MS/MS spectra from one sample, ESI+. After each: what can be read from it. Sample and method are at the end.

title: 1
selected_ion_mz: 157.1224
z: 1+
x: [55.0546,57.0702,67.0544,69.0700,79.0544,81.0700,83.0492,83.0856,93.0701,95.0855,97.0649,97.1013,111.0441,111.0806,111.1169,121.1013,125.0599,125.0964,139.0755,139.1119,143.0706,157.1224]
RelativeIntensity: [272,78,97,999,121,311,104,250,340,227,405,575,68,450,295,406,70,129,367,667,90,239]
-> Likely formula C9H16O2 ([M+H]+, ion C9H17O2+). Class: Lactones. (p = 0.94). Retention 1325 s.
Possible structures for C9H16O2 [M+H]+ (probability): Hept-trans-2-en-1-yl acetate, CCCCC=CCOC(C)=O 0.03; hex-2-en-1-yl propanoate, CCCC=CCOC(=O)CC 0.03; Delta-nonalactone, CCCCC1CCCC(=O)O1 0.03; Allyl hexanoate, C=CCOC(=O)CCCCC 0.03; none of these 0.88

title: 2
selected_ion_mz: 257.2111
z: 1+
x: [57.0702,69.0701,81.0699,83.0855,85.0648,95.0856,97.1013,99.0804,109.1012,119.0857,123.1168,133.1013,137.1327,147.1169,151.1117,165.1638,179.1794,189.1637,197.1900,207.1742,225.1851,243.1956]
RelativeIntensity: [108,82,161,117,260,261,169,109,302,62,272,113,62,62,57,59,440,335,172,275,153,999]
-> Ion formula C15H29O3+; adduct and structure open. (p = 1.00). Retention 1326 s.

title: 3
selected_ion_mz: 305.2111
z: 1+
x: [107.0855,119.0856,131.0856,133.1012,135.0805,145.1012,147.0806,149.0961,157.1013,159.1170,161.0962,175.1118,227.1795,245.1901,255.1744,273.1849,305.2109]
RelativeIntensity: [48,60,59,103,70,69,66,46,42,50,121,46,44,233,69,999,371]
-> Ion formula C19H29O3+; adduct and structure open. (p = 1.00). Retention 1329 s.

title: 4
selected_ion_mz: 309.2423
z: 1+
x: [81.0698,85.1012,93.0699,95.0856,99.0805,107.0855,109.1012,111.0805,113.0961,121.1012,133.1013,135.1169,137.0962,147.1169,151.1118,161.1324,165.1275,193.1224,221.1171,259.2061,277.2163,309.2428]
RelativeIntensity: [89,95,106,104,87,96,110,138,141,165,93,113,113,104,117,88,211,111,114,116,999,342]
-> Ion formula C19H33O3+; adduct and structure open. (p = 1.00). Retention 1331 s.

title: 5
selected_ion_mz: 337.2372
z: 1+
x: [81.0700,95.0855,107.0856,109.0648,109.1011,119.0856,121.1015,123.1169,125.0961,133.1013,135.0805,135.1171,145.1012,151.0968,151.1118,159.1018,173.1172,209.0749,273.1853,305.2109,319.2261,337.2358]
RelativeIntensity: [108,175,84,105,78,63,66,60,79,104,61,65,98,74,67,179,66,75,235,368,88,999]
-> Ion formula C20H33O4+; adduct and structure open. (p = 1.00). Retention 1333 s.

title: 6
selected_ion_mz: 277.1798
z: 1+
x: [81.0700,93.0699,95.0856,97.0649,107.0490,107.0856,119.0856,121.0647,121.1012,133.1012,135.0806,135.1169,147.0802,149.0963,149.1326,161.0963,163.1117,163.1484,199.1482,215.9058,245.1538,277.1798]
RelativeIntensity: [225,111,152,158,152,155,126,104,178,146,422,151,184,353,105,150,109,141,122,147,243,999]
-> Ion formula C17H25O3+; adduct and structure open. Possibly formed in the source. (p = 1.00). Retention 1333 s.

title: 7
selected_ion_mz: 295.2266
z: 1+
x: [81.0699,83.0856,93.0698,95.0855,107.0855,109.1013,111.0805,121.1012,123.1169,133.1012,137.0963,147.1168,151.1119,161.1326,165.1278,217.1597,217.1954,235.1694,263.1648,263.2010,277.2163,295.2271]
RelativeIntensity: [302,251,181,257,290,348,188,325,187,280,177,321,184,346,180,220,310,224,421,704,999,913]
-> Ion formula C18H31O3+; adduct and structure open. (p = 1.00). Retention 1338 s.

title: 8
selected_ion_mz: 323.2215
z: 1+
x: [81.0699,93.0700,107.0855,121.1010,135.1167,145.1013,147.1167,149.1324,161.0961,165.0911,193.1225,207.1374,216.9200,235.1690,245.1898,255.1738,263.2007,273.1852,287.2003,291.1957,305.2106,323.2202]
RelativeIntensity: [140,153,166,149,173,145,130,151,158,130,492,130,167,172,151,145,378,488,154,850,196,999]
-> Ion formula C19H31O4+; adduct and structure open. (p = 0.99). Retention 1339 s.

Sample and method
Source given for the study: environmental samples
Run details: material: algae extract 45% in marine DOM; extract: PPL solid-phase extraction; method: laboratory 24
Data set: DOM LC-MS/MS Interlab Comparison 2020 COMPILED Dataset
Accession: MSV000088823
